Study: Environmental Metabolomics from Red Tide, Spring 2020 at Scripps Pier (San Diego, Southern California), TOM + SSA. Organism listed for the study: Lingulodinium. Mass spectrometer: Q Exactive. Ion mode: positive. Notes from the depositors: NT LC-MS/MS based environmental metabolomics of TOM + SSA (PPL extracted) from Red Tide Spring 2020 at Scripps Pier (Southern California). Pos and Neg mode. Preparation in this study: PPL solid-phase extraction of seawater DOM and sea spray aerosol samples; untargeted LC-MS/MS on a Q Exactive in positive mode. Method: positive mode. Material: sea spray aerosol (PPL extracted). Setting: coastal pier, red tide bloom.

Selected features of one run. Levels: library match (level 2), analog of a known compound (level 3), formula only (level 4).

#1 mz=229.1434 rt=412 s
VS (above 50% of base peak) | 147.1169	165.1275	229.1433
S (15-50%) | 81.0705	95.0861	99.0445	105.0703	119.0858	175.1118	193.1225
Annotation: [M+H]+ of C12H20O4. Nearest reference: FA 12:2;O2; the fit is partial. Only the carbons, unsaturation and extra oxygens of the chain are known. Belongs to fatty acid.
Peaks:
m/z 81.0705 C6H9+
m/z 95.0861 C7H11+
m/z 105.0703 C8H9+
m/z 119.0858 C9H11+
m/z 147.1169 C11H15+ (CH6O4 lost)
m/z 165.1275 C11H17O+ (CH2O2 + H2O lost)
m/z 175.1118 C12H15O+ (3 H2O lost)
m/z 193.1225 C12H17O2+ (2 H2O lost)
m/z 229.1433 C12H21O4+ precursor

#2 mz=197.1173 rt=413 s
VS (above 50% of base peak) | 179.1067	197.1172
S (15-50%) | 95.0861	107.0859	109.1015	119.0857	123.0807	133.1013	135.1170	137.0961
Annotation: Composition C11H17O3+; not identified further.
Peaks:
m/z 95.0861 C7H11+
m/z 107.0859 C8H11+ (C3H6O3 lost)
m/z 109.1015 C8H13+ (C3H4O3 lost)
m/z 119.0857 C9H11+ (C2H6O3 lost)
m/z 123.0807 C8H11O+ (C3H6O2 lost)
m/z 133.1013 C10H13+ (CH2O2 + H2O lost)
m/z 135.1170 C10H15+ (CH2O3 lost)
m/z 137.0961 C9H13O+ (C2H4O2 lost)
m/z 179.1067 C11H15O2+ (H2O lost)
m/z 197.1172 C11H17O3+ precursor

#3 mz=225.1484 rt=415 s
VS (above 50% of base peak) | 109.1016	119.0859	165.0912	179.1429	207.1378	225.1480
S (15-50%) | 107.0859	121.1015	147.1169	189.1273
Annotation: Composition C13H21O3+; not identified further.
Peaks:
m/z 107.0859 C8H11+
m/z 109.1016 C8H13+
m/z 119.0859 C9H11+
m/z 121.1015 C9H13+
m/z 147.1169 C11H15+ (C2H6O3 lost)
m/z 165.0912 C10H13O2+ (C3H8O lost)
m/z 179.1429 C12H19O+ (CH2O2 lost)
m/z 189.1273 C13H17O+ (2 H2O lost)
m/z 207.1378 C13H19O2+ (H2O lost)
m/z 225.1480 C13H21O3+ precursor

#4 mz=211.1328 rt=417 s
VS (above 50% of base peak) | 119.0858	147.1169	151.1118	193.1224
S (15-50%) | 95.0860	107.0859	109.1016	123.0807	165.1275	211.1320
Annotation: Likely formula C12H18O3 ([M+H]+, ion C12H19O3+).
Peaks:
m/z 95.0860 C7H11+
m/z 107.0859 C8H11+
m/z 109.1016 C8H13+
m/z 119.0858 C9H11+ (C3H8O3 lost)
m/z 123.0807 C8H11O+ (C4H8O2 lost)
m/z 147.1169 C11H15+ (CH2O2 + H2O lost)
m/z 151.1118 C10H15O+ (C2H4O2 lost)
m/z 165.1275 C11H17O+ (CH2O2 lost)
m/z 193.1224 C12H17O2+ (H2O lost)
m/z 211.1320 C12H19O3+ precursor

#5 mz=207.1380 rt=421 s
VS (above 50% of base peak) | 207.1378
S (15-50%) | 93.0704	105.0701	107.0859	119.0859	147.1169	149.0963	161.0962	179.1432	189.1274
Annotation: Composition C13H19O2+; not identified further.
Peaks:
m/z 93.0704 C7H9+
m/z 105.0701 C8H9+
m/z 107.0859 C8H11+
m/z 119.0859 C9H11+ (C4H8O2 lost)
m/z 147.1169 C11H15+ (C2H4O2 lost)
m/z 149.0963 C10H13O+ (C3H6O lost)
m/z 161.0962 C11H13O+ (C2H6O lost)
m/z 179.1432 C12H19O+ (CO lost)
m/z 189.1274 C13H17O+ (H2O lost)
m/z 207.1378 C13H19O2+ precursor

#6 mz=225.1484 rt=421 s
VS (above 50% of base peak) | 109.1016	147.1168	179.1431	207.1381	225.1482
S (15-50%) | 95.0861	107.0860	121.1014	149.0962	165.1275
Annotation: Likely formula C13H20O3 ([M+H]+, ion C13H21O3+).
Peaks:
m/z 95.0861 C7H11+
m/z 107.0860 C8H11+
m/z 109.1016 C8H13+
m/z 121.1014 C9H13+
m/z 147.1168 C11H15+ (C2H6O3 lost)
m/z 149.0962 C10H13O+ (C3H8O2 lost)
m/z 165.1275 C11H17O+ (C2H4O2 lost)
m/z 179.1431 C12H19O+ (CH2O2 lost)
m/z 207.1381 C13H19O2+ (H2O lost)
m/z 225.1482 C13H21O3+ precursor

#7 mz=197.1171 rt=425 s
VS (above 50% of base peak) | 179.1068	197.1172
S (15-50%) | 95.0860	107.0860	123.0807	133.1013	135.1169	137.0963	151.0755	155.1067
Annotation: Tentative: Loliolide (C11H16O3, [M+H]+), CC1(C)CC(O)CC2(C)OC(=O)C=C12, or a close isomer. Belongs to Benzofurans.
Peaks:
m/z 95.0860 C7H11+
m/z 107.0860 C8H11+ (C3H6O3 lost)
m/z 123.0807 C8H11O+ (C3H6O2 lost)
m/z 133.1013 C10H13+ (CH2O2 + H2O lost)
m/z 135.1169 C10H15+ (CH2O3 lost)
m/z 137.0963 C9H13O+ (C2H4O2 lost)
m/z 151.0755 C9H11O2+ (C2H6O lost)
m/z 179.1068 C11H15O2+ (H2O lost)
m/z 197.1172 C11H17O3+ precursor

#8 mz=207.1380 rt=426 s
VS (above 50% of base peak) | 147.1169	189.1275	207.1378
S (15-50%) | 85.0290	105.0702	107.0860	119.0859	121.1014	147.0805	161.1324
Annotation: Composition C13H19O2+; not identified further.
Peaks:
m/z 85.0290 C4H5O2+
m/z 105.0702 C8H9+
m/z 107.0860 C8H11+
m/z 119.0859 C9H11+ (C4H8O2 lost)
m/z 121.1014 C9H13+ (C4H6O2 lost)
m/z 147.0805 C10H11O+ (C3H8O lost)
m/z 147.1169 C11H15+ (C2H4O2 lost)
m/z 161.1324 C12H17+ (CH2O2 lost)
m/z 189.1275 C13H17O+ (H2O lost)
m/z 207.1378 C13H19O2+ precursor

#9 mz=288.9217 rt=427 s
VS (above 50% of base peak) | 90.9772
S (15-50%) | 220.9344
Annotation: Unassigned.

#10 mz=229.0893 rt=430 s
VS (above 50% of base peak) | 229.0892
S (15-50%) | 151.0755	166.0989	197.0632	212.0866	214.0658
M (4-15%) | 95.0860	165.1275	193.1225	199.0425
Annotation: Likely formula C11H16O3S ([M+H]+, ion C11H17O3S+). Likely class: Benzene and substituted derivatives.
Peaks:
m/z 95.0860 C7H11+
m/z 151.0755 C9H11O2+ (C2H6OS lost)
m/z 165.1275 C11H17O+ (O2S lost)
m/z 166.0989 C10H14O2+•
m/z 197.0632 C10H13O2S+ (CH4O lost)
m/z 199.0425 C9H11O3S+ (C2H6 lost)
m/z 212.0866 C11H16O2S+•
m/z 214.0658 C10H14O3S+•
m/z 229.0892 C11H17O3S+ precursor

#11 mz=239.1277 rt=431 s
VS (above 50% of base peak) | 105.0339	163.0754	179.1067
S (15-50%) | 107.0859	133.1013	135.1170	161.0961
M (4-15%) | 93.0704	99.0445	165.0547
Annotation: Likely formula C13H18O4 ([M+H]+, ion C13H19O4+). Likely class: Benzene and substituted derivatives.
Peaks:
m/z 93.0704 C7H9+
m/z 99.0445 C5H7O2+
m/z 105.0339 C7H5O+
m/z 107.0859 C8H11+
m/z 133.1013 C10H13+
m/z 135.1170 C10H15+
m/z 161.0961 C11H13O+ (C2H6O3 lost)
m/z 163.0754 C10H11O2+ (C3H8O2 lost)
m/z 165.0547 C9H9O3+ (C4H10O lost)
m/z 179.1067 C11H15O2+ (C2H4O2 lost)

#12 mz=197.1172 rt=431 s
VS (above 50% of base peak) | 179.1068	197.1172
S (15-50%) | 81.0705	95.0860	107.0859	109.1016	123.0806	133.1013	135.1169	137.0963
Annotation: [M+H]+ of C11H16O3. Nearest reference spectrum Loliolide, CC1(C)CC(O)CC2(C)OC(=O)C=C12; the fit is partial, so an isomer is as likely. Class: Benzofurans.
Peaks:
m/z 81.0705 C6H9+
m/z 95.0860 C7H11+
m/z 107.0859 C8H11+ (C3H6O3 lost)
m/z 109.1016 C8H13+ (C3H4O3 lost)
m/z 123.0806 C8H11O+ (C3H6O2 lost)
m/z 133.1013 C10H13+ (CH2O2 + H2O lost)
m/z 135.1169 C10H15+ (CH2O3 lost)
m/z 137.0963 C9H13O+ (C2H4O2 lost)
m/z 179.1068 C11H15O2+ (H2O lost)
m/z 197.1172 C11H17O3+ precursor

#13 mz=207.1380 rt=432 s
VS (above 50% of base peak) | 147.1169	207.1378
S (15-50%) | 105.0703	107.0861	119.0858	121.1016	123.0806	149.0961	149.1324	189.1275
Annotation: Composition C13H19O2+; not identified further.
Peaks:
m/z 105.0703 C8H9+
m/z 107.0861 C8H11+
m/z 119.0858 C9H11+ (C4H8O2 lost)
m/z 121.1016 C9H13+ (C4H6O2 lost)
m/z 123.0806 C8H11O+ (C5H8O lost)
m/z 147.1169 C11H15+ (C2H4O2 lost)
m/z 149.0961 C10H13O+ (C3H6O lost)
m/z 149.1324 C11H17+ (C2H2O2 lost)
m/z 189.1275 C13H17O+ (H2O lost)
m/z 207.1378 C13H19O2+ precursor

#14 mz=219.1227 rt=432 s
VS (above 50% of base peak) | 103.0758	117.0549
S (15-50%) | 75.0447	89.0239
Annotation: Likely formula C10H18O5 ([M+H]+, ion C10H19O5+).
Peaks:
m/z 75.0447 C3H7O2+
m/z 89.0239 C3H5O3+
m/z 103.0758 C5H11O2+
m/z 117.0549 C5H9O3+
Ranked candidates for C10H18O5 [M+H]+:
diethyl 2-ethoxy-2-methylpropanedioate, CCOC(=O)C(C)(OCC)C(=O)OCC 0.08
ethyl 4,4-diethoxy-2-oxobutanoate, CCOC(=O)C(=O)CC(OCC)OCC 0.07
ethyl 4,4-diethoxy-3-oxobutanoate, CCOC(=O)CC(=O)C(OCC)OCC 0.04
other 0.81

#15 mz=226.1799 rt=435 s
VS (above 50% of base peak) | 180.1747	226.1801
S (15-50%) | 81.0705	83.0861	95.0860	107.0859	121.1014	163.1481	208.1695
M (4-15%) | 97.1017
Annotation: Composition C13H24NO2+; not identified further.
Peaks:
m/z 81.0705 C6H9+
m/z 83.0861 C6H11+
m/z 95.0860 C7H11+
m/z 97.1017 C7H13+
m/z 107.0859 C8H11+
m/z 121.1014 C9H13+
m/z 163.1481 C12H19+ (CH5NO2 lost)
m/z 180.1747 C12H22N+ (CH2O2 lost)
m/z 208.1695 C13H22NO+ (H2O lost)
m/z 226.1801 C13H24NO2+ precursor
Ranked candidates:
13-amino-13-oxotridecanoic acid, NC(=O)CCCCCCCCCCCC(=O)O as [M+H-H2O]+ (in silico) 0.09
azacyclotetradecane-2,14-dione, O=C1CCCCCCCCCCCC(=O)N1 as [M+H]+ 0.03
12-(methylamino)-12-oxododecanoic acid, CNC(=O)CCCCCCCCCCC(=O)O as [M+H-H2O]+ 0.03
other 0.85

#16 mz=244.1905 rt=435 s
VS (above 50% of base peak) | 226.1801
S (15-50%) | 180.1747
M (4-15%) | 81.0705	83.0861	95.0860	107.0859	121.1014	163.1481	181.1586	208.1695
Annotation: Likely formula C13H25NO3 ([M+H]+, ion C13H26NO3+). Likely class: Fatty Acyls.
Peaks:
m/z 81.0705 C6H9+
m/z 83.0861 C6H11+
m/z 95.0860 C7H11+
m/z 107.0859 C8H11+
m/z 121.1014 C9H13+
m/z 163.1481 C12H19+ (CH7NO3 lost)
m/z 180.1747 C12H22N+ (CH2O2 + H2O lost)
m/z 181.1586 C12H21O+ (CH5NO2 lost)
m/z 208.1695 C13H22NO+ (2 H2O lost)
m/z 226.1801 C13H24NO2+ (H2O lost)
Ranked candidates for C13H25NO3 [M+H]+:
13-amino-13-oxotridecanoic acid, NC(=O)CCCCCCCCCCCC(=O)O (in silico) 0.21
other 0.79

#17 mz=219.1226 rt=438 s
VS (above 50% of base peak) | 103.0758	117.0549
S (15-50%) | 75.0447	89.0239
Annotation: Likely formula C10H18O5 ([M+H]+, ion C10H19O5+).
Peaks:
m/z 75.0447 C3H7O2+
m/z 89.0239 C3H5O3+
m/z 103.0758 C5H11O2+
m/z 117.0549 C5H9O3+
Ranked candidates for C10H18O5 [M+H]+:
diethyl 2-ethoxy-2-methylpropanedioate, CCOC(=O)C(C)(OCC)C(=O)OCC 0.08
ethyl 4,4-diethoxy-2-oxobutanoate, CCOC(=O)C(=O)CC(OCC)OCC 0.07
ethyl 4,4-diethoxy-3-oxobutanoate, CCOC(=O)CC(=O)C(OCC)OCC 0.04
other 0.81

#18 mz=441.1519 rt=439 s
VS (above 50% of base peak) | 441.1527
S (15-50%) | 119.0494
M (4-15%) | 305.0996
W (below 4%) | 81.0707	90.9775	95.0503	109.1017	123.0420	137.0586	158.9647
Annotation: Likely formula C22H26O8 ([M+Na]+, ion C22H26NaO8+).
Peaks:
m/z 81.0707 C6H9+
m/z 95.0503 C6H7O+
m/z 109.1017 C8H13+
m/z 119.0494 C8H7O+
m/z 123.0420 C5H8NaO2+
m/z 137.0586 C6H10NaO2+
m/z 441.1527 C22H26NaO8+ precursor

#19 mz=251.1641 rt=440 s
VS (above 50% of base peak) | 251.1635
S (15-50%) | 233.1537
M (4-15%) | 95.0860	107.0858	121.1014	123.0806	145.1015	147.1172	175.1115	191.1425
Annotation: [M+H]+ of C15H22O3. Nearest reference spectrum 3a-hydroxy-3,5a,9-trimethyl-2H,3H,3aH,4H,5H,5aH,6H,7H,8H,9bH-naphtho[1,2-b]furan-2-one, CC1=C2C3OC(=O)C(C)C3(O)CCC2(C)CCC1; the fit is partial, so an isomer is as likely. Class: Prenol lipids.
Peaks:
m/z 95.0860 C7H11+
m/z 107.0858 C8H11+
m/z 121.1014 C9H13+
m/z 123.0806 C8H11O+
m/z 145.1015 C11H13+
m/z 147.1172 C11H15+
m/z 233.1537 C15H21O2+ (H2O lost)
m/z 251.1635 C15H23O3+ precursor

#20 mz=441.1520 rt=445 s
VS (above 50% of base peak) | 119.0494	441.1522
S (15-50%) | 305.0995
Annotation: Likely formula C22H26O8 ([M+Na]+, ion C22H26NaO8+). Likely class: Benzene and substituted derivatives.
Peaks:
m/z 119.0494 C8H7O+
m/z 441.1522 C22H26NaO8+ precursor

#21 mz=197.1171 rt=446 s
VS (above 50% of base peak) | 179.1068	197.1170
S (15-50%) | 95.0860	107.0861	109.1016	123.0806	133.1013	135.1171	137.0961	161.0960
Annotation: Tentative: Loliolide (C11H16O3, [M+H]+), CC1(C)CC(O)CC2(C)OC(=O)C=C12, or a close isomer. (Benzofurans).
Peaks:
m/z 95.0860 C7H11+
m/z 107.0861 C8H11+ (C3H6O3 lost)
m/z 109.1016 C8H13+ (C3H4O3 lost)
m/z 123.0806 C8H11O+ (C3H6O2 lost)
m/z 133.1013 C10H13+ (CH2O2 + H2O lost)
m/z 135.1171 C10H15+ (CH2O3 lost)
m/z 137.0961 C9H13O+ (C2H4O2 lost)
m/z 161.0960 C11H13O+ (2 H2O lost)
m/z 179.1068 C11H15O2+ (H2O lost)
m/z 197.1170 C11H17O3+ precursor

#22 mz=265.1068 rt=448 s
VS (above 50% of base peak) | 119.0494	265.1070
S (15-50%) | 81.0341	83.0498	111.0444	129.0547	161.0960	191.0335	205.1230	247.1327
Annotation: Composition C14H17O5+; not identified further.
Peaks:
m/z 81.0341 C5H5O+
m/z 83.0498 C5H7O+
m/z 111.0444 C6H7O2+
m/z 119.0494 C8H7O+
m/z 129.0547 C6H9O3+
m/z 161.0960 C11H13O+
m/z 265.1070 C14H17O5+ precursor
Ranked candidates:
Cc1ccc(C(=O)OC2COC3C(O)COC23)cc1 as [M+H]+ 0.12
Cc1ccc(C(=O)OCC(O)C(O)C(O)C(O)CO)cc1 as [M+H-2H2O]+ 0.04
other 0.84

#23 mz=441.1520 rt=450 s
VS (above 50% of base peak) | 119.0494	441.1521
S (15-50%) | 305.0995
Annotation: Likely formula C22H26O8 ([M+Na]+, ion C22H26NaO8+). Likely class: Benzene and substituted derivatives.
Peaks:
m/z 119.0494 C8H7O+
m/z 441.1521 C22H26NaO8+ precursor

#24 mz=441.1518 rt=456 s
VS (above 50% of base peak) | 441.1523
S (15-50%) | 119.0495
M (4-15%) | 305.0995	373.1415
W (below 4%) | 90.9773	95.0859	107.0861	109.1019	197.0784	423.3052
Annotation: Likely formula C22H26O8 ([M+Na]+, ion C22H26NaO8+). Likely class: Benzene and substituted derivatives.
Peaks:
m/z 95.0859 C7H11+
m/z 107.0861 C8H11+
m/z 109.1019 C8H13+
m/z 119.0495 C8H7O+
m/z 197.0784 C8H14NaO4+
m/z 441.1523 C22H26NaO8+ precursor

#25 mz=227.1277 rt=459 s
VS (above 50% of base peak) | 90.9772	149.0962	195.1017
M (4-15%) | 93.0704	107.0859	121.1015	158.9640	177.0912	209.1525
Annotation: Likely formula C12H18O4 ([M+H]+, ion C12H19O4+).
Peaks:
m/z 93.0704 C7H9+
m/z 107.0859 C8H11+
m/z 121.1015 C9H13+
m/z 149.0962 C10H13O+ (C2H6O3 lost)
m/z 177.0912 C11H13O2+ (CH6O2 lost)
m/z 195.1017 C11H15O3+ (CH4O lost)

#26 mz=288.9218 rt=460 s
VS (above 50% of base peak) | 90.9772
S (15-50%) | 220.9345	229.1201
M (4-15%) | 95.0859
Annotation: No confident match or formula.

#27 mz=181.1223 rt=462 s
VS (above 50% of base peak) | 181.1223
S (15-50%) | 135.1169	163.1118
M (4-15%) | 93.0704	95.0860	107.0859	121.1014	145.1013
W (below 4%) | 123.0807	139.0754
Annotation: Neutral formula C11H16O2 ([M+H]+); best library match Dihydroactinidiolide, SMILES CC1(C)CCCC2(C)OC(=O)C=C12. Belongs to Organoheterocyclic compounds > Benzofurans.
Peaks:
m/z 93.0704 C7H9+ (C4H8O2 lost)
m/z 95.0860 C7H11+ (C4H6O2 lost)
m/z 107.0859 C8H11+ (C3H6O2 lost)
m/z 121.1014 C9H13+ (C2H4O2 lost)
m/z 123.0807 C8H11O+ (C3H6O lost)
m/z 135.1169 C10H15+ (CH2O2 lost)
m/z 139.0754 C8H11O2+ (C3H6 lost)
m/z 145.1013 C11H13+ (2 H2O lost)
m/z 163.1118 C11H15O+ (H2O lost)
m/z 181.1223 C11H17O2+ precursor

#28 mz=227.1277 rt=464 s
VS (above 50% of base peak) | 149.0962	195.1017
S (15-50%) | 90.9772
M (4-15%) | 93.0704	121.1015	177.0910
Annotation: Likely formula C12H18O4 ([M+H]+, ion C12H19O4+).
Peaks:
m/z 93.0704 C7H9+
m/z 121.1015 C9H13+
m/z 149.0962 C10H13O+ (C2H6O3 lost)
m/z 177.0910 C11H13O2+ (CH6O2 lost)
m/z 195.1017 C11H15O3+ (CH4O lost)

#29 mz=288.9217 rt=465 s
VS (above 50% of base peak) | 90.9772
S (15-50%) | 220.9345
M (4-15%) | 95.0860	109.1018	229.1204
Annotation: Not annotated.

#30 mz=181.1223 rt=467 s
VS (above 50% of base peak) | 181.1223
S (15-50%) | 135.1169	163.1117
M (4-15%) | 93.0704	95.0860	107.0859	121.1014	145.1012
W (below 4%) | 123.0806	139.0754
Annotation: Putatively Dihydroactinidiolide (C11H16O2, [M+H]+): CC1(C)CCCC2(C)OC(=O)C=C12. Class: Organoheterocyclic compounds > Benzofurans.
Peaks:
m/z 93.0704 C7H9+ (C4H8O2 lost)
m/z 95.0860 C7H11+ (C4H6O2 lost)
m/z 107.0859 C8H11+ (C3H6O2 lost)
m/z 121.1014 C9H13+ (C2H4O2 lost)
m/z 123.0806 C8H11O+ (C3H6O lost)
m/z 135.1169 C10H15+ (CH2O2 lost)
m/z 139.0754 C8H11O2+ (C3H6 lost)
m/z 145.1012 C11H13+ (2 H2O lost)
m/z 163.1117 C11H15O+ (H2O lost)
m/z 181.1223 C11H17O2+ precursor

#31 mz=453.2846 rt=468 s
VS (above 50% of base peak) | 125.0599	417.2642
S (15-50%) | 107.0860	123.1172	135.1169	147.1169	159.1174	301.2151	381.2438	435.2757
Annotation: Composition C25H41O7+; not identified further.
Peaks:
m/z 107.0860 C8H11+
m/z 123.1172 C9H15+
m/z 125.0599 C7H9O2+
m/z 135.1169 C10H15+
m/z 147.1169 C11H15+
m/z 159.1174 C12H15+
m/z 381.2438 C25H33O3+ (H8O4 lost)
m/z 417.2642 C25H37O5+ (2 H2O lost)
m/z 435.2757 C25H39O6+ (H2O lost)

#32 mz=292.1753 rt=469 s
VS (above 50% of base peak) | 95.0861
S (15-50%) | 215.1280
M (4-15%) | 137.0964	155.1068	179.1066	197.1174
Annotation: Composition C13H26NO6+; not identified further. Likely class: Carboxylic acids and derivatives.
Peaks:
m/z 95.0861 C7H11+
m/z 137.0964 C9H13O+
m/z 155.1068 C9H15O2+
m/z 179.1066 C11H15O2+
m/z 197.1174 C11H17O3+ (C2H9NO3 lost)
m/z 215.1280 C11H19O4+ (C2H7NO2 lost)

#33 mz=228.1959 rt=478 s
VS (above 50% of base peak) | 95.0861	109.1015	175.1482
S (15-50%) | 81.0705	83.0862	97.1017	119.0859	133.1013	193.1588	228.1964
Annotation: Composition C13H26NO2+; not identified further. Likely class: Fatty Acyls.
Peaks:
m/z 81.0705 C6H9+
m/z 83.0862 C6H11+
m/z 95.0861 C7H11+
m/z 97.1017 C7H13+
m/z 109.1015 C8H13+
m/z 119.0859 C9H11+
m/z 133.1013 C10H13+ (C3H13NO2 lost)
m/z 175.1482 C13H19+ (2 H2O + NH3 lost)
m/z 193.1588 C13H21O+ (H2O + NH3 lost)
m/z 228.1964 C13H26NO2+ precursor

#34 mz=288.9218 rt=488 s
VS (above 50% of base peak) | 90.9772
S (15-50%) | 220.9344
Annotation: No annotation.

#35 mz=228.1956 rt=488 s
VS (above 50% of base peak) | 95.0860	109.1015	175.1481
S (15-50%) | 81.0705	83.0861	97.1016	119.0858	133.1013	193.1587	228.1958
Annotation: Composition C13H26NO2+; not identified further. Likely class: Fatty Acyls.
Peaks:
m/z 81.0705 C6H9+
m/z 83.0861 C6H11+
m/z 95.0860 C7H11+
m/z 97.1016 C7H13+
m/z 109.1015 C8H13+
m/z 119.0858 C9H11+
m/z 133.1013 C10H13+ (C3H13NO2 lost)
m/z 175.1481 C13H19+ (2 H2O + NH3 lost)
m/z 193.1587 C13H21O+ (H2O + NH3 lost)
m/z 228.1958 C13H26NO2+ precursor

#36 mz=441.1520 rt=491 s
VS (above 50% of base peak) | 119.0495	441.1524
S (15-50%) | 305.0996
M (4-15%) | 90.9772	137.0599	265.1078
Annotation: Likely formula C22H26O8 ([M+Na]+, ion C22H26NaO8+). Likely class: Benzene and substituted derivatives.
Peaks:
m/z 119.0495 C8H7O+
m/z 137.0599 C8H9O2+
m/z 265.1078 C14H17O5+
m/z 441.1524 C22H26NaO8+ precursor

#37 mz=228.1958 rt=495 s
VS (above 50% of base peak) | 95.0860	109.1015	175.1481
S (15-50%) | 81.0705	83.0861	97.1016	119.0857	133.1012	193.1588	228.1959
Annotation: Composition C13H26NO2+; not identified further. Likely class: Fatty Acyls.
Peaks:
m/z 81.0705 C6H9+
m/z 83.0861 C6H11+
m/z 95.0860 C7H11+
m/z 97.1016 C7H13+
m/z 109.1015 C8H13+
m/z 119.0857 C9H11+
m/z 133.1012 C10H13+ (C3H13NO2 lost)
m/z 175.1481 C13H19+ (2 H2O + NH3 lost)
m/z 193.1588 C13H21O+ (H2O + NH3 lost)
m/z 228.1959 C13H26NO2+ precursor

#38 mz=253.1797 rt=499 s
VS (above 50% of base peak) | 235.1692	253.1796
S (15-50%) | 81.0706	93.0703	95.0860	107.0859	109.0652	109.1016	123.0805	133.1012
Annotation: Likely formula C15H24O3 ([M+H]+, ion C15H25O3+).
Peaks:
m/z 81.0706 C6H9+
m/z 93.0703 C7H9+
m/z 95.0860 C7H11+
m/z 107.0859 C8H11+
m/z 109.0652 C7H9O+
m/z 109.1016 C8H13+
m/z 123.0805 C8H11O+
m/z 133.1012 C10H13+
m/z 235.1692 C15H23O2+ (H2O lost)
m/z 253.1796 C15H25O3+ precursor
